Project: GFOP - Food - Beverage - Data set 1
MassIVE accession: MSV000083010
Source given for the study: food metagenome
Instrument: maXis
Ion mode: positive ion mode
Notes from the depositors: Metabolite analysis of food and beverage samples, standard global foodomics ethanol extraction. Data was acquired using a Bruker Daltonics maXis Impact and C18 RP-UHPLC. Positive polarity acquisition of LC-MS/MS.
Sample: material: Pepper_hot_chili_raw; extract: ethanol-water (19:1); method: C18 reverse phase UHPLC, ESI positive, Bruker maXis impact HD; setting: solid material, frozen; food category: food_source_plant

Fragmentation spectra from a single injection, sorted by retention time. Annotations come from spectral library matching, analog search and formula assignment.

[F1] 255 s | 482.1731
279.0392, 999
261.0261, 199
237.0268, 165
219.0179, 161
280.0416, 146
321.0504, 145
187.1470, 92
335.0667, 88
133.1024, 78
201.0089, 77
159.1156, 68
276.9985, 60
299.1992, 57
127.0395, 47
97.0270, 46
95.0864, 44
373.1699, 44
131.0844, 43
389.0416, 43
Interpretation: Unassigned.

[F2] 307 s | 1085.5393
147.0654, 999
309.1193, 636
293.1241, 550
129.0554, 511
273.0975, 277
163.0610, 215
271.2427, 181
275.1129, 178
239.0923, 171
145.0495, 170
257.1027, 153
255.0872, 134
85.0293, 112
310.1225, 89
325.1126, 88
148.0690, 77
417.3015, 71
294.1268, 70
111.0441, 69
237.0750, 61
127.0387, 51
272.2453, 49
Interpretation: Capsianoside ii, C50H84O25, [M+H]+, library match (level 2). SMILES C=CC(C)(CCC=C(C)CCC=C(C)CCC=C(C)COC1OC(C)C(O)C(OC2OC(COC3OC(C)C(O)C(O)C3O)C(O)C(O)C2O)C1O)OC1OC(CO)C(O)C(O)C1OC1OC(CO)C(O)C(O)C1O Regioisomers cannot be ruled out by MS2.
Peak formulas, by exact mass: m/z 417.3015 C26H41O4+; m/z 325.1126 C12H21O10+; m/z 309.1193 C12H21O9+; m/z 293.1241 C12H21O8+; m/z 275.1129 C12H19O7+; m/z 273.0975 C12H17O7+; m/z 271.2427 C20H31+; m/z 257.1027 C12H17O6+; m/z 255.0872 C12H15O6+; m/z 239.0923 C12H15O5+; m/z 163.0610 C6H11O5+; m/z 147.0654 C6H11O4+; m/z 145.0495 C6H9O4+; m/z 129.0554 C6H9O3+; m/z 127.0387 C6H7O3+; m/z 111.0441 C6H7O2+; m/z 85.0293 C4H5O2+

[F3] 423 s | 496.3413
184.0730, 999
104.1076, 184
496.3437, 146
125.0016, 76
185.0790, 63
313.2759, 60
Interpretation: Fragments are those of a lysophosphatidylcholine. Mass fits LPC 16:0, C24H50NO7P, as [M+H]+. The spectrum gives chain length, not branching or attachment site.
Peak formulas, by exact mass: m/z 496.3437 precursor; m/z 184.0730 C5H15NO4P+; m/z 104.1076 C5H14NO+

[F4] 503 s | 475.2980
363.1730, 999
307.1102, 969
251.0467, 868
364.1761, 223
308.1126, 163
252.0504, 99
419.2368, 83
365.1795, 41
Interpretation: Ion C28H44O4P+, likely [M+H]+ of C28H43O4P; structure open. Class: Organic phosphoric acids and derivatives. (p = 0.90).
Chance of each structure for C28H43O4P [M+H]+: bis(2,4-ditert-butylphenyl) hydrogen phosphate, CC(C)(C)c1ccc(OP(=O)(O)Oc2ccc(C(C)(C)C)cc2C(C)(C)C)c(C(C)(C)C)c1 (0.30); bis(2,6-ditert-butylphenyl) hydrogen phosphate, CC(C)(C)c1cccc(C(C)(C)C)c1OP(=O)(O)Oc1c(C(C)(C)C)cccc1C(C)(C)C (0.07); CC(C)(C)CC(C)(C)c1ccc(OP(=O)(O)Oc2ccc(C(C)(C)CC(C)(C)C)cc2)cc1 (0.04); bis(3,5-ditert-butylphenyl) hydrogen phosphate, CC(C)(C)c1cc(OP(=O)(O)Oc2cc(C(C)(C)C)cc(C(C)(C)C)c2)cc(C(C)(C)C)c1 (0.03); other (0.56)
Peak formulas, by exact mass: m/z 419.2368 C24H36O4P+ (C4H8 lost); m/z 363.1730 C20H28O4P+; m/z 307.1102 C16H20O4P+; m/z 251.0467 C12H12O4P+

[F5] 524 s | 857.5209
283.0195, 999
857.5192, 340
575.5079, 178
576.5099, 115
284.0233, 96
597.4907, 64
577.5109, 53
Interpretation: Ion C43H79NaO13P+, likely [M+Na]+ of C43H79O13P; structure open. (p = 0.99).
Peak formulas, by exact mass: m/z 857.5192 precursor; m/z 597.4907 C39H65O4+; m/z 283.0195 C6H13NaO9P+

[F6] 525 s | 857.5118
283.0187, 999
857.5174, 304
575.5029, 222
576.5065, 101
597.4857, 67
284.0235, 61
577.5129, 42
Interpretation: Ion C43H79NaO13P+, likely [M+Na]+ of C43H79O13P; structure open. Class: Glycerophospholipids. (p = 0.99).
Peak formulas, by exact mass: m/z 857.5174 precursor; m/z 283.0187 C6H13NaO9P+

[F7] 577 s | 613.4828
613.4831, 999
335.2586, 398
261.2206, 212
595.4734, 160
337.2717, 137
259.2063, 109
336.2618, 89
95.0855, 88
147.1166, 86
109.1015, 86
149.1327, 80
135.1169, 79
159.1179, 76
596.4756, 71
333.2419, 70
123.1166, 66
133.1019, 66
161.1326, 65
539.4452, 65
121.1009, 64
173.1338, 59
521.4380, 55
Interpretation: Ion C39H65O5+, likely [M+H]+ of C39H64O5; structure open. (p = 0.94).
Peak formulas, by exact mass: m/z 613.4831 precursor; m/z 595.4734 C39H63O4+ (H2O lost); m/z 539.4452 C36H59O3+ (C3H6O2 lost); m/z 521.4380 C36H57O2+ (C3H8O3 lost); m/z 335.2586 C21H35O3+; m/z 333.2419 C21H33O3+; m/z 261.2206 C18H29O+; m/z 259.2063 C18H27O+; m/z 161.1326 C12H17+; m/z 159.1179 C12H15+; m/z 149.1327 C11H17+; m/z 147.1166 C11H15+; m/z 135.1169 C10H15+; m/z 133.1019 C10H13+; m/z 123.1166 C9H15+; m/z 121.1009 C9H13+; m/z 109.1015 C8H13+; m/z 95.0855 C7H11+

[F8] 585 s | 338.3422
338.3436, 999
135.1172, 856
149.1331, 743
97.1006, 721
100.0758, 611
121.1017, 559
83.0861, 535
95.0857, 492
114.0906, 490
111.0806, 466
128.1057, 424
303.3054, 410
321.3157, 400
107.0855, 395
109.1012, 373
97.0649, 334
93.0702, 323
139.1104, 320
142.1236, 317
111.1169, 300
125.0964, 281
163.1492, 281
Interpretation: C22H43NO, seen as [M+H]+: FA 22:1 amide. The chain is known only by its carbons and double bonds.
Peak formulas, by exact mass: m/z 338.3436 precursor; m/z 321.3157 C22H41O+ (NH3 lost); m/z 303.3054 C22H39+ (H2O + NH3 lost); m/z 163.1492 C12H19+; m/z 149.1331 C11H17+; m/z 142.1236 C8H16NO+; m/z 135.1172 C10H15+; m/z 125.0964 C8H13O+; m/z 121.1017 C9H13+; m/z 114.0906 C6H12NO+; m/z 111.1169 C8H15+; m/z 111.0806 C7H11O+; m/z 109.1012 C8H13+; m/z 107.0855 C8H11+; m/z 100.0758 C5H10NO+; m/z 97.1006 C7H13+; m/z 97.0649 C6H9O+; m/z 95.0857 C7H11+; m/z 93.0702 C7H9+; m/z 83.0861 C6H11+

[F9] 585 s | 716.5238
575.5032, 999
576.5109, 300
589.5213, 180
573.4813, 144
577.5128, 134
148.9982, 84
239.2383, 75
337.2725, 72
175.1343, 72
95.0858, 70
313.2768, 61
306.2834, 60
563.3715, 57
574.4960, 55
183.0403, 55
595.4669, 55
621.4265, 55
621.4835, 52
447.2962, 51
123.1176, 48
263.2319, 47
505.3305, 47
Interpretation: phosphatidylethanolamine; PE 34:2; C39H74NO8P; [M+H]+.
Peak formulas, by exact mass: m/z 621.4835 C34H70O7P+ (C5H5NO lost); m/z 621.4265 C36H62O6P+ (C3H13NO2 lost); m/z 589.5213 C38H69O4+; m/z 576.5109 C33H71NO4P+; m/z 575.5032 C37H67O4+; m/z 574.4960 C33H69NO4P+; m/z 563.3715 C29H56O8P+; m/z 505.3305 C26H50O7P+; m/z 239.2383 C16H31O+; m/z 123.1176 C9H15+; m/z 95.0858 C7H11+

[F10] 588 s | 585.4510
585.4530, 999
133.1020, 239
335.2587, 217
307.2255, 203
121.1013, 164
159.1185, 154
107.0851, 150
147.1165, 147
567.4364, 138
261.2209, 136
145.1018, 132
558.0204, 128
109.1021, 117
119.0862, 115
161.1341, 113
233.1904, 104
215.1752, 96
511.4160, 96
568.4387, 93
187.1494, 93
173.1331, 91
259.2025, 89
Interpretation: Tentative composition C37H61O5+.
Peak formulas, by exact mass: m/z 585.4530 precursor; m/z 511.4160 C34H55O3+ (C3H6O2 lost); m/z 335.2587 C21H35O3+; m/z 261.2209 C18H29O+; m/z 233.1904 C16H25O+; m/z 173.1331 C13H17+; m/z 147.1165 C11H15+; m/z 145.1018 C11H13+; m/z 133.1020 C10H13+; m/z 121.1013 C9H13+; m/z 119.0862 C9H11+; m/z 109.1021 C8H13+; m/z 107.0851 C8H11+

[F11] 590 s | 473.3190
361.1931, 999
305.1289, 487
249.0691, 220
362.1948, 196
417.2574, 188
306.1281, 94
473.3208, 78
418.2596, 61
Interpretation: Ion C29H46O3P+, likely [M+H]+ of C29H45O3P; structure open. Class: Benzene and substituted derivatives. (p = 0.94).
Chance of each structure for C29H45O3P [M+H]+: CC(C)(C)c1ccc(OP(C)(=O)Oc2ccc(C(C)(C)C)cc2C(C)(C)C)c(C(C)(C)C)c1 (0.25); bis(2,4-ditert-butylphenyl) methyl phosphite, COP(Oc1ccc(C(C)(C)C)cc1C(C)(C)C)Oc1ccc(C(C)(C)C)cc1C(C)(C)C (0.14); Cc1cc(C(C)(C)C)c(OP(O)Oc2ccc(C(C)(C)C)cc2C(C)(C)C)c(C(C)(C)C)c1 (0.11); other (0.50)
Peak formulas, by exact mass: m/z 473.3208 precursor; m/z 417.2574 C25H38O3P+ (C4H8 lost); m/z 361.1931 C21H30O3P+

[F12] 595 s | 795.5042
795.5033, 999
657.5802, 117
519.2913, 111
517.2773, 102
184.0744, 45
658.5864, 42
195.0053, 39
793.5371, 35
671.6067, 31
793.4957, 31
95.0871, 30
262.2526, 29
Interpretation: Not annotated.

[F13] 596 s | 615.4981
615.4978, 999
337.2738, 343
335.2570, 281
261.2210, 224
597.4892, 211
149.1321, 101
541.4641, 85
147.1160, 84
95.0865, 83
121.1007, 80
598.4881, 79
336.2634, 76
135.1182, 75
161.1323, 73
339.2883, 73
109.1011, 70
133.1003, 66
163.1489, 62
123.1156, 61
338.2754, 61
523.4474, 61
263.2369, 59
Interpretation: Tentative composition C39H67O5+.
Peak formulas, by exact mass: m/z 615.4978 precursor; m/z 597.4892 C39H65O4+ (H2O lost); m/z 541.4641 C36H61O3+ (C3H6O2 lost); m/z 339.2883 C21H39O3+; m/z 337.2738 C21H37O3+; m/z 335.2570 C21H35O3+; m/z 263.2369 C18H31O+; m/z 261.2210 C18H29O+; m/z 163.1489 C12H19+; m/z 161.1323 C12H17+; m/z 149.1321 C11H17+; m/z 147.1160 C11H15+; m/z 121.1007 C9H13+; m/z 109.1011 C8H13+; m/z 95.0865 C7H11+

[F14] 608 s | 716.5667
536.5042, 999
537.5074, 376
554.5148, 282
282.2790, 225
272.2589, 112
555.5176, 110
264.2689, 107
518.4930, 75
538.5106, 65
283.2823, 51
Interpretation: Ion C40H78NO9+, likely [M+H]+ of C40H77NO9; structure open. Class: Sphingolipids. (p = 0.99).
Peak formulas, by exact mass: m/z 554.5148 C34H68NO4+; m/z 536.5042 C34H66NO3+; m/z 518.4930 C34H64NO2+; m/z 282.2790 C18H36NO+; m/z 272.2589 C16H34NO2+; m/z 264.2689 C18H34N+

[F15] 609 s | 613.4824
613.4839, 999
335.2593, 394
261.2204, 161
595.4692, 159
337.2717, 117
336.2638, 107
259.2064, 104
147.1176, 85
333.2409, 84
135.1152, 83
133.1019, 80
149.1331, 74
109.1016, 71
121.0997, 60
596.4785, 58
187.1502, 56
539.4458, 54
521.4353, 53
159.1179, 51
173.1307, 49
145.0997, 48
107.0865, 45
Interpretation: Ion C39H65O5+, likely [M+H]+ of C39H64O5; structure open. Class: Glycerolipids. (p = 0.93).
Peak formulas, by exact mass: m/z 613.4839 precursor; m/z 596.4785 C39H64O4+•; m/z 539.4458 C36H59O3+ (C3H6O2 lost); m/z 521.4353 C36H57O2+ (C3H8O3 lost); m/z 335.2593 C21H35O3+; m/z 259.2064 C18H27O+; m/z 159.1179 C12H15+; m/z 149.1331 C11H17+; m/z 147.1176 C11H15+; m/z 133.1019 C10H13+; m/z 109.1016 C8H13+; m/z 107.0865 C8H11+

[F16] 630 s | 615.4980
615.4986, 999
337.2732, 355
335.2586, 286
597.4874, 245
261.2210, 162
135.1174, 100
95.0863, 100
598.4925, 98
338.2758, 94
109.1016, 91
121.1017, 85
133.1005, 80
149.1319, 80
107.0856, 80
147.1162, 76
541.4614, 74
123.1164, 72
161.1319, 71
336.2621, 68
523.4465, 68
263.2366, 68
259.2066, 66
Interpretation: Tentative composition C39H67O5+.
Peak formulas, by exact mass: m/z 615.4986 precursor; m/z 597.4874 C39H65O4+ (H2O lost); m/z 541.4614 C36H61O3+ (C3H6O2 lost); m/z 337.2732 C21H37O3+; m/z 335.2586 C21H35O3+; m/z 263.2366 C18H31O+; m/z 261.2210 C18H29O+; m/z 259.2066 C18H27O+; m/z 161.1319 C12H17+; m/z 149.1319 C11H17+; m/z 147.1162 C11H15+; m/z 135.1174 C10H15+; m/z 133.1005 C10H13+; m/z 123.1164 C9H15+; m/z 121.1017 C9H13+; m/z 109.1016 C8H13+; m/z 107.0856 C8H11+; m/z 95.0863 C7H11+

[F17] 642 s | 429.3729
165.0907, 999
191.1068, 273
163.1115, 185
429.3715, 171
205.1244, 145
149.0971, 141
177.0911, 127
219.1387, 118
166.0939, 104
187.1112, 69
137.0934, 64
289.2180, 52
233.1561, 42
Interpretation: The ion is C29H49O2+. Class: Prenol lipids. (p = 0.98).
Chance of each structure for C29H48O2 [M+H]+: Cc1c(C)c2c(c(C)c1O)CCC(C)(C=CCC(C)CCCC(C)CCCC(C)C)O2 (0.26); other (0.74)
Peak formulas, by exact mass: m/z 429.3715 precursor; m/z 219.1387 C14H19O2+; m/z 191.1068 C12H15O2+; m/z 187.1112 C13H15O+; m/z 177.0911 C11H13O2+; m/z 165.0907 C10H13O2+; m/z 163.1115 C11H15O+; m/z 149.0971 C10H13O+

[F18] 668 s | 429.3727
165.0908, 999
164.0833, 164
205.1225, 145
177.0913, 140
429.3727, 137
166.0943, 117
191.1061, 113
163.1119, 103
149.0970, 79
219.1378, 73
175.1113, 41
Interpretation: The ion is C29H49O2+. Class: Prenol lipids. (p = 0.96).
Peak formulas, by exact mass: m/z 429.3727 precursor; m/z 219.1378 C14H19O2+; m/z 205.1225 C13H17O2+; m/z 191.1061 C12H15O2+; m/z 177.0913 C11H13O2+; m/z 175.1113 C12H15O+; m/z 165.0908 C10H13O2+; m/z 164.0833 C10H12O2+•; m/z 163.1119 C11H15O+; m/z 149.0970 C10H13O+

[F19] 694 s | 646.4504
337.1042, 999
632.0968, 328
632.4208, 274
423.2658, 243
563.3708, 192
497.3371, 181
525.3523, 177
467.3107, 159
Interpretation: No annotation.

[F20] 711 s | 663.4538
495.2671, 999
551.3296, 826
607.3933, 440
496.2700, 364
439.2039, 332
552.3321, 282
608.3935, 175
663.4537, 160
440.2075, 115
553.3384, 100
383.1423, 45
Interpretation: C42H63O4P, seen as [M+H]+. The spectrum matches Tris(2,4-di-tert-butylphenyl)phosphate, CC(C)(C)c1ccc(OP(=O)(Oc2ccc(C(C)(C)C)cc2C(C)(C)C)Oc2ccc(C(C)(C)C)cc2C(C)(C)C)c(C(C)(C)C)c1 (MSI level 2).
Peak formulas, by exact mass: m/z 663.4537 precursor; m/z 607.3933 C38H56O4P+ (C4H8 lost); m/z 551.3296 C34H48O4P+; m/z 495.2671 C30H40O4P+; m/z 439.2039 C26H32O4P+; m/z 383.1423 C22H24O4P+

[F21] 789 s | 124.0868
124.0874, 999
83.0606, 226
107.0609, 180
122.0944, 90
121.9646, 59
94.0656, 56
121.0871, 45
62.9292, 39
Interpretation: The ion is C6H10N3+. Class: Diazines. (p = 1.00).
Peak formulas, by exact mass: m/z 124.0874 precursor; m/z 107.0609 C6H7N2+ (NH3 lost); m/z 83.0606 C4H7N2+ (C2H3N lost)
